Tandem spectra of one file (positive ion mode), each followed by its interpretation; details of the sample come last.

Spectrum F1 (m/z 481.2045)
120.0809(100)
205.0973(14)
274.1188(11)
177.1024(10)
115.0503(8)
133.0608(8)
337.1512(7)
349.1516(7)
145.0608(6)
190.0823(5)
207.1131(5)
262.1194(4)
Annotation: C20H29N6O8+; most likely C20H28N6O8 as [M+H]+. No structure assigned. (p = 1.00). Eluted at 131 s.
Peaks:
m/z 349.1516 C16H21N4O5+
m/z 337.1512 C15H21N4O5+
m/z 274.1188 C14H16N3O3+
m/z 262.1194 C13H16N3O3+
m/z 207.1131 C11H15N2O2+
m/z 205.0973 C11H13N2O2+
m/z 190.0823 C6H12N3O4+
m/z 177.1024 C10H13N2O+
m/z 145.0608 C5H9N2O3+
m/z 133.0608 C4H9N2O3+
m/z 120.0809 C8H10N+
m/z 115.0503 C4H7N2O2+

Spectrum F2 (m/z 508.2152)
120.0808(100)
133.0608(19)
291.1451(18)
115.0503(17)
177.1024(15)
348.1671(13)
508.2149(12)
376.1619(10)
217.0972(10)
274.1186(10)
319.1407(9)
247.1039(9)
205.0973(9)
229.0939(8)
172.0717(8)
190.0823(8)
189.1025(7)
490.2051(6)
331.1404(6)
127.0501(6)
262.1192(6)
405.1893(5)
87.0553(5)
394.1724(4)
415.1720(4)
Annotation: C21H30N7O8+; most likely C21H29N7O8 as [M+H]+. No structure assigned. Likely class: Polypeptides. (p = 1.00). Eluted at 136 s.
Peaks:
m/z 508.2149 C21H30N7O8+ precursor
m/z 490.2051 C21H28N7O7+ loss of H2O
m/z 415.1720 C19H23N6O5+ loss of C2H7NO3
m/z 394.1724 C17H24N5O6+
m/z 376.1619 C17H22N5O5+
m/z 348.1671 C16H22N5O4+
m/z 331.1404 C16H19N4O4+
m/z 319.1407 C15H19N4O4+
m/z 291.1451 C14H19N4O3+
m/z 274.1186 C14H16N3O3+
m/z 262.1192 C13H16N3O3+
m/z 247.1039 C8H15N4O5+
m/z 229.0939 C8H13N4O4+
m/z 217.0972 C12H13N2O2+
m/z 205.0973 C11H13N2O2+
m/z 190.0823 C6H12N3O4+
m/z 189.1025 C11H13N2O+
m/z 177.1024 C10H13N2O+
m/z 172.0717 C6H10N3O3+
m/z 133.0608 C4H9N2O3+
m/z 127.0501 C5H7N2O2+
m/z 120.0808 C8H10N+
m/z 115.0503 C4H7N2O2+
m/z 87.0553 C3H7N2O+
Chance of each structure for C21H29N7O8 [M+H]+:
7% NCC(=O)NCC(=O)NCC(=O)NC(Cc1ccccc1)C(=O)NCC(=O)NCC(=O)NCC(=O)O (in silico)
3% NCC(=O)NCC(=O)NC(Cc1ccccc1)C(=O)NCC(=O)NCC(=O)NCC(=O)NCC(=O)O (in silico)
90% not listed

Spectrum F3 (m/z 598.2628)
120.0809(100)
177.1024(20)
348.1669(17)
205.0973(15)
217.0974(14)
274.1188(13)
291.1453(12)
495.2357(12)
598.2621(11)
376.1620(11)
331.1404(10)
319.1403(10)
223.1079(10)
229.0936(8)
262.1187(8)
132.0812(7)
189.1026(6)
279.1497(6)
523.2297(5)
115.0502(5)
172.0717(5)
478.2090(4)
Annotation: C28H36N7O8+; most likely C28H35N7O8 as [M+H]+. No structure assigned. (p = 0.94). Eluted at 239 s.
Peaks:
m/z 598.2621 C28H36N7O8+ precursor
m/z 523.2297 C26H31N6O6+ loss of C2H5NO2
m/z 495.2357 C25H31N6O5+
m/z 478.2090 C25H28N5O5+
m/z 376.1620 C17H22N5O5+
m/z 348.1669 C16H22N5O4+
m/z 331.1404 C16H19N4O4+
m/z 319.1403 C15H19N4O4+
m/z 291.1453 C14H19N4O3+
m/z 279.1497 C18H19N2O+
m/z 274.1188 C14H16N3O3+
m/z 262.1187 C13H16N3O3+
m/z 229.0936 C8H13N4O4+
m/z 223.1079 C11H15N2O3+
m/z 217.0974 C12H13N2O2+
m/z 205.0973 C11H13N2O2+
m/z 189.1026 C11H13N2O+
m/z 177.1024 C10H13N2O+
m/z 172.0717 C6H10N3O3+
m/z 132.0812 C9H10N+
m/z 120.0809 C8H10N+
m/z 115.0502 C4H7N2O2+

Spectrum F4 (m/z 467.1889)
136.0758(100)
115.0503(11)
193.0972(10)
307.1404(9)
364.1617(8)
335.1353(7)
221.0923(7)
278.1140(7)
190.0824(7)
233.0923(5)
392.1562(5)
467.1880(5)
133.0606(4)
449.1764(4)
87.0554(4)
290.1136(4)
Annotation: C19H27N6O8+; most likely C19H26N6O8 as [M+H]+. No structure assigned. Likely class: Polypeptides. (p = 1.00). Eluted at 65 s.
Peaks:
m/z 467.1880 C19H27N6O8+ precursor
m/z 392.1562 C17H22N5O6+ loss of C2H5NO2
m/z 364.1617 C16H22N5O5+
m/z 335.1353 C15H19N4O5+
m/z 307.1404 C14H19N4O4+
m/z 290.1136 C14H16N3O4+
m/z 278.1140 C13H16N3O4+
m/z 233.0923 C12H13N2O3+
m/z 221.0923 C11H13N2O3+
m/z 193.0972 C10H13N2O2+
m/z 190.0824 C6H12N3O4+
m/z 136.0758 C8H10NO+
m/z 133.0606 C4H9N2O3+
m/z 115.0503 C4H7N2O2+
m/z 87.0554 C3H7N2O+

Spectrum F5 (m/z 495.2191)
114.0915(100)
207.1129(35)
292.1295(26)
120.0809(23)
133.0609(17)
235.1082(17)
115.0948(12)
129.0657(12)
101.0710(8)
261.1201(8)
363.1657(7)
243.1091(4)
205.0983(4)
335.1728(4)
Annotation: C21H31N6O8+; most likely C21H30N6O8 as [M+H]+. No structure assigned. Likely class: Polypeptides. (p = 1.00). Eluted at 150 s.
Peaks:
m/z 363.1657 C17H23N4O5+
m/z 292.1295 C14H18N3O4+
m/z 261.1201 C9H17N4O5+
m/z 243.1091 C9H15N4O4+
m/z 235.1082 C12H15N2O3+
m/z 207.1129 C11H15N2O2+
m/z 133.0609 C4H9N2O3+
m/z 129.0657 C5H9N2O2+
m/z 120.0809 C8H10N+
m/z 114.0915 C6H12NO+
m/z 101.0710 C4H9N2O+
Chance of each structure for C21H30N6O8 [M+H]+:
10% CC(NC(=O)CNC(=O)C(Cc1ccccc1)NC(=O)C(N)CO)C(=O)NCC(=O)NCC(=O)O (in silico)
90% not listed

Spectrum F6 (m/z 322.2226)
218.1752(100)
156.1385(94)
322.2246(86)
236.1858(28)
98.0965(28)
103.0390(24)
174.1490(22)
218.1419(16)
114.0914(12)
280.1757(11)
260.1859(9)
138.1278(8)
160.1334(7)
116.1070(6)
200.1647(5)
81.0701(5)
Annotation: Not annotated. Eluted at 222 s.

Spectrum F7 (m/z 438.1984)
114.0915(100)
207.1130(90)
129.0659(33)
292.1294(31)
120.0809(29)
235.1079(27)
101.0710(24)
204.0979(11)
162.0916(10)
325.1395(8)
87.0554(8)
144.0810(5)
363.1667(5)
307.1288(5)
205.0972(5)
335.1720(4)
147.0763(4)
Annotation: C19H28N5O7+; most likely C19H27N5O7 as [M+H]+. No structure assigned. Likely class: Polypeptides. (p = 0.97). Eluted at 151 s.
Peaks:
m/z 363.1667 C17H23N4O5+ loss of C2H5NO2
m/z 335.1720 C16H23N4O4+
m/z 325.1395 C15H21N2O6+
m/z 307.1288 C15H19N2O5+
m/z 292.1294 C14H18N3O4+
m/z 235.1079 C12H15N2O3+
m/z 207.1130 C11H15N2O2+
m/z 205.0972 C11H13N2O2+
m/z 204.0979 C7H14N3O4+
m/z 162.0916 C10H12NO+
m/z 147.0763 C5H11N2O3+
m/z 144.0810 C10H10N+
m/z 129.0659 C5H9N2O2+
m/z 120.0809 C8H10N+
m/z 114.0915 C6H12NO+
m/z 101.0710 C4H9N2O+
m/z 87.0554 C3H7N2O+
Chance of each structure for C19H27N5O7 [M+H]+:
16% CC(NC(=O)CNC(=O)C(Cc1ccccc1)NC(=O)C(N)CO)C(=O)NCC(=O)O (in silico)
84% not listed

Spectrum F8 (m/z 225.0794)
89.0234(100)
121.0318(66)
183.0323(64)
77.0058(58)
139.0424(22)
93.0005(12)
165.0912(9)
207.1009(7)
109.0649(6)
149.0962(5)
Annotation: C8H17O5S+; most likely C8H16O5S as [M+H]+. No structure assigned. (p = 0.93). Eluted at 206 s.
Peaks:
m/z 183.0323 C5H11O5S+ loss of C3H6
m/z 139.0424 C4H11O3S+ loss of C4H6O2
m/z 121.0318 C4H9O2S+
m/z 109.0649 C7H9O+
m/z 93.0005 C2H5O2S+
m/z 89.0234 C3H5O3+
m/z 77.0058 C2H5OS+

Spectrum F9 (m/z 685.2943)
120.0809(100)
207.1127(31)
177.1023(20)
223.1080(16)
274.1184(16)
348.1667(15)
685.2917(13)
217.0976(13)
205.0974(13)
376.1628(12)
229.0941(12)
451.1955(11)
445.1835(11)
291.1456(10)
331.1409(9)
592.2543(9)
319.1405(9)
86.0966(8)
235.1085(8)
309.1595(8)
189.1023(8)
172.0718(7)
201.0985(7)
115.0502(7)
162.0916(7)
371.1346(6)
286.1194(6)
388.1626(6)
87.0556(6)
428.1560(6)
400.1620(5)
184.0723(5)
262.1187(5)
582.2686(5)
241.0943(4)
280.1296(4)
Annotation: C31H41N8O10+; most likely C31H40N8O10 as [M+H]+. No structure assigned. Likely class: Polypeptides. (p = 0.99). Eluted at 251 s.
Peaks:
m/z 685.2917 C31H41N8O10+ precursor
m/z 451.1955 C23H31O9+
m/z 445.1835 C20H25N6O6+
m/z 400.1620 C19H22N5O5+
m/z 388.1626 C18H22N5O5+
m/z 348.1667 C16H22N5O4+
m/z 319.1405 C15H19N4O4+
m/z 309.1595 C19H21N2O2+
m/z 291.1456 C14H19N4O3+
m/z 286.1194 C15H16N3O3+
m/z 280.1296 C13H18N3O4+
m/z 274.1184 C14H16N3O3+
m/z 262.1187 C13H16N3O3+
m/z 241.0943 C10H9N8+
m/z 235.1085 C12H15N2O3+
m/z 223.1080 C11H15N2O3+
m/z 217.0976 C12H13N2O2+
m/z 207.1127 C11H15N2O2+
m/z 205.0974 C11H13N2O2+
m/z 201.0985 C7H13N4O3+
m/z 189.1023 C11H13N2O+
m/z 184.0723 C7H10N3O3+
m/z 177.1023 C10H13N2O+
m/z 172.0718 C6H10N3O3+
m/z 162.0916 C10H12NO+
m/z 120.0809 C8H10N+
m/z 115.0502 C4H7N2O2+
m/z 87.0556 C3H7N2O+
m/z 86.0966 C5H12N+

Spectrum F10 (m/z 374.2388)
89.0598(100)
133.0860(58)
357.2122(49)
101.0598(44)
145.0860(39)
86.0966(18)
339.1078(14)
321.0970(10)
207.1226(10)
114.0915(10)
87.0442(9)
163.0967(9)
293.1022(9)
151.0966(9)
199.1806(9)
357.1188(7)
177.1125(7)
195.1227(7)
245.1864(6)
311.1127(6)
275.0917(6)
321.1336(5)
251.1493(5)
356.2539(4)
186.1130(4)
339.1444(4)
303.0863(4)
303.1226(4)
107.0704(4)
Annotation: C15H36NO9+; most likely C15H32O9 as [M+NH4]+. No structure assigned. Likely class: Glycerolipids. (p = 0.99). Eluted at 181 s.
Peaks:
m/z 357.2122 C15H33O9+ loss of NH3
m/z 195.1227 C8H19O5+
m/z 186.1130 C9H16NO3+
m/z 177.1125 C8H17O4+
m/z 163.0967 C7H15O4+
m/z 151.0966 C6H15O4+
m/z 145.0860 C7H13O3+
m/z 133.0860 C6H13O3+
m/z 107.0704 C4H11O3+
m/z 101.0598 C5H9O2+
m/z 89.0598 C4H9O2+
m/z 87.0442 C4H7O2+

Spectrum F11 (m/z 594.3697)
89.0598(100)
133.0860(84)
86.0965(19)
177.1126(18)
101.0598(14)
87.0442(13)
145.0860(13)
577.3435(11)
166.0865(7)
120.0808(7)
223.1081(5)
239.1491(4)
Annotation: C25H56NO14+; most likely C25H52O14 as [M+NH4]+. No structure assigned. Likely class: Glycerolipids. (p = 0.94). Eluted at 250 s.
Peaks:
m/z 577.3435 C25H53O14+ loss of NH3
m/z 239.1491 C10H23O6+
m/z 177.1126 C8H17O4+
m/z 166.0865 C9H12NO2+
m/z 145.0860 C7H13O3+
m/z 133.0860 C6H13O3+
m/z 101.0598 C5H9O2+
m/z 89.0598 C4H9O2+
m/z 87.0442 C4H7O2+
Chance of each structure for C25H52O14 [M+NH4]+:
7% OCCOCCOCCOCCOCCOCCOCC(O)COCCOCCOCCOCCOCCO (in silico)
5% OCCOCCOCCOCCOCCOCCOCCOCCOCCOCCOCCOCC(O)CO (in silico)
4% COC(O)COCCOCCOCCOCCOCCOCCOCCOCCOCCOCCOCCO
3% OCCOCCOCCOCCOCCOCCOCCOCC(O)COCCOCCOCCOCCO (in silico)
81% not listed

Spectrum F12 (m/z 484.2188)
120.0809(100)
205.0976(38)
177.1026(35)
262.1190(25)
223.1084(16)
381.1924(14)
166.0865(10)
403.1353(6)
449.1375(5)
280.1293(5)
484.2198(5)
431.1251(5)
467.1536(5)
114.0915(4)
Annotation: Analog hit: PheGlyGlyPhe | NC(Cc1ccccc1)C(=O)NCC(=O)NCC(=O)NC(Cc1ccccc1)C(=O)O | [M+H]+ | delta +57.0215 | +C2H3NO. (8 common, 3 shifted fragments) Likely C24H29N5O6, observed as [M+H]+. The formula is firmer than the structure. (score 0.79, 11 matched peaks). Eluted at 254 s.
Peaks:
m/z 484.2198 C24H30N5O6+ precursor
m/z 381.1924 C21H25N4O3+
m/z 280.1293 C13H18N3O4+
m/z 262.1190 C13H16N3O3+
m/z 223.1084 C11H15N2O3+
m/z 205.0976 C11H13N2O2+
m/z 177.1026 C10H13N2O+
m/z 166.0865 C9H12NO2+
m/z 120.0809 C8H10N+

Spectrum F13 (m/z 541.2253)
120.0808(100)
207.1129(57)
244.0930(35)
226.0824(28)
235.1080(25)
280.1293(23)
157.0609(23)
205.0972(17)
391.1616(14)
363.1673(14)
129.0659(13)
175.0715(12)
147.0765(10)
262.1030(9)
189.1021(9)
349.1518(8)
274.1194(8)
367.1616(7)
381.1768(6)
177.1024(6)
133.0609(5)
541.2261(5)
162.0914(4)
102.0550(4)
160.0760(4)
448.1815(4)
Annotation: Not annotated. Eluted at 139 s.

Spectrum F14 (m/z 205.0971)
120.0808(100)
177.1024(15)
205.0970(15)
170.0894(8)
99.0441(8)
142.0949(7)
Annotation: C11H13N2O2+; most likely C11H12N2O2 as [M+H]+. No structure assigned. (p = 0.95). Eluted at 141 s.
Peaks:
m/z 205.0970 C11H13N2O2+ precursor
m/z 177.1024 C10H13N2O+ loss of CO
m/z 120.0808 C8H10N+ loss of C3H3NO2
m/z 99.0441 C5H7O2+

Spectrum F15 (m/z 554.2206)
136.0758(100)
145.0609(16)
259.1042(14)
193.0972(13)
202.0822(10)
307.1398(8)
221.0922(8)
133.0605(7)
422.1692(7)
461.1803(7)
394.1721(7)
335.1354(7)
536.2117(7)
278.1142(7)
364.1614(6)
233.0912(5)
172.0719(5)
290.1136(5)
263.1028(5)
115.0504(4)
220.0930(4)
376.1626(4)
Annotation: C22H32N7O10+; most likely C22H31N7O10 as [M+H]+. No structure assigned. Likely class: Polypeptides. (p = 1.00). Eluted at 63 s.
Peaks:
m/z 536.2117 C22H30N7O9+ loss of H2O
m/z 376.1626 C17H22N5O5+
m/z 335.1354 C15H19N4O5+
m/z 290.1136 C14H16N3O4+
m/z 263.1028 C13H15N2O4+
m/z 259.1042 C9H15N4O5+
m/z 221.0922 C11H13N2O3+
m/z 220.0930 C7H14N3O5+
m/z 202.0822 C7H12N3O4+
m/z 193.0972 C10H13N2O2+
m/z 172.0719 C6H10N3O3+
m/z 145.0609 C5H9N2O3+
m/z 136.0758 C8H10NO+
m/z 133.0605 C4H9N2O3+
m/z 115.0504 C4H7N2O2+

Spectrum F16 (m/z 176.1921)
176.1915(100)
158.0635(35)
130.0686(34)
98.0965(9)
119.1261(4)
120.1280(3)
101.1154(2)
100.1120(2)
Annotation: No annotation. Eluted at 196 s.

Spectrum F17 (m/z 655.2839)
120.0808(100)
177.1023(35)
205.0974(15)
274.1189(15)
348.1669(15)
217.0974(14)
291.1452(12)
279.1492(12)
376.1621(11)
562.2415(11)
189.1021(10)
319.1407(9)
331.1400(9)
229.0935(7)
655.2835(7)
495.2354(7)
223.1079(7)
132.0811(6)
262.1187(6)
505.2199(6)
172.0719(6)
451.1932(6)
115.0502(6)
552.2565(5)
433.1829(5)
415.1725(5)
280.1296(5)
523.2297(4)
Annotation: C30H39N8O9+; most likely C30H38N8O9 as [M+H]+. No structure assigned. Likely class: Polypeptides. (p = 0.98). Eluted at 253 s.
Peaks:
m/z 655.2835 C30H39N8O9+ precursor
m/z 562.2415 C28H32N7O6+ loss of C2H7NO3
m/z 552.2565 C27H34N7O6+
m/z 523.2297 C26H31N6O6+
m/z 505.2199 C26H29N6O5+
m/z 451.1932 C19H27N6O7+
m/z 433.1829 C19H25N6O6+
m/z 376.1621 C17H22N5O5+
m/z 348.1669 C16H22N5O4+
m/z 331.1400 C16H19N4O4+
m/z 291.1452 C14H19N4O3+
m/z 280.1296 C13H18N3O4+
m/z 279.1492 C18H19N2O+
m/z 274.1189 C14H16N3O3+
m/z 262.1187 C13H16N3O3+
m/z 229.0935 C8H13N4O4+
m/z 223.1079 C11H15N2O3+
m/z 217.0974 C12H13N2O2+
m/z 205.0974 C11H13N2O2+
m/z 189.1021 C11H13N2O+
m/z 177.1023 C10H13N2O+
m/z 172.0719 C6H10N3O3+
m/z 132.0811 C9H10N+
m/z 120.0808 C8H10N+
m/z 115.0502 C4H7N2O2+

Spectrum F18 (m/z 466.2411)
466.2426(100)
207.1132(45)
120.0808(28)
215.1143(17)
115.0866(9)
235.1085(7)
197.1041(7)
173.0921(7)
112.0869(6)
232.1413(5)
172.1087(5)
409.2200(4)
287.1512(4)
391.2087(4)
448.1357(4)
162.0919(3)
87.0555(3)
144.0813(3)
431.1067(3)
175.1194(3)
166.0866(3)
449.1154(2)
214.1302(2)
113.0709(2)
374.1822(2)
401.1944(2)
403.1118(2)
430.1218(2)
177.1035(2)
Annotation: C20H32N7O6+; most likely C20H31N7O6 as [M+H]+. No structure assigned. Likely class: Polypeptides. (p = 0.99). Eluted at 73 s.
Peaks:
m/z 466.2426 C20H32N7O6+ precursor
m/z 409.2200 C18H29N6O5+ loss of C2H3NO
m/z 401.1944 C19H25N6O4+ loss of CH7NO2
m/z 391.2087 C18H27N6O4+ loss of C2H5NO2
m/z 374.1822 C18H24N5O4+ loss of C2H8N2O2
m/z 287.1512 C15H19N4O2+
m/z 235.1085 C12H15N2O3+
m/z 232.1413 C8H18N5O3+
m/z 215.1143 C8H15N4O3+
m/z 214.1302 C8H16N5O2+
m/z 207.1132 C11H15N2O2+
m/z 197.1041 C8H13N4O2+
m/z 175.1194 C6H15N4O2+
m/z 173.0921 C7H13N2O3+
m/z 172.1087 C7H14N3O2+
m/z 166.0866 C9H12NO2+
m/z 162.0919 C10H12NO+
m/z 144.0813 C10H10N+
m/z 120.0808 C8H10N+
m/z 115.0866 C5H11N2O+
m/z 113.0709 C5H9N2O+
m/z 112.0869 C5H10N3+
m/z 87.0555 C3H7N2O+

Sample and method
Source given for the study: environmental samples
Acquired on: Q Exactive
Preparation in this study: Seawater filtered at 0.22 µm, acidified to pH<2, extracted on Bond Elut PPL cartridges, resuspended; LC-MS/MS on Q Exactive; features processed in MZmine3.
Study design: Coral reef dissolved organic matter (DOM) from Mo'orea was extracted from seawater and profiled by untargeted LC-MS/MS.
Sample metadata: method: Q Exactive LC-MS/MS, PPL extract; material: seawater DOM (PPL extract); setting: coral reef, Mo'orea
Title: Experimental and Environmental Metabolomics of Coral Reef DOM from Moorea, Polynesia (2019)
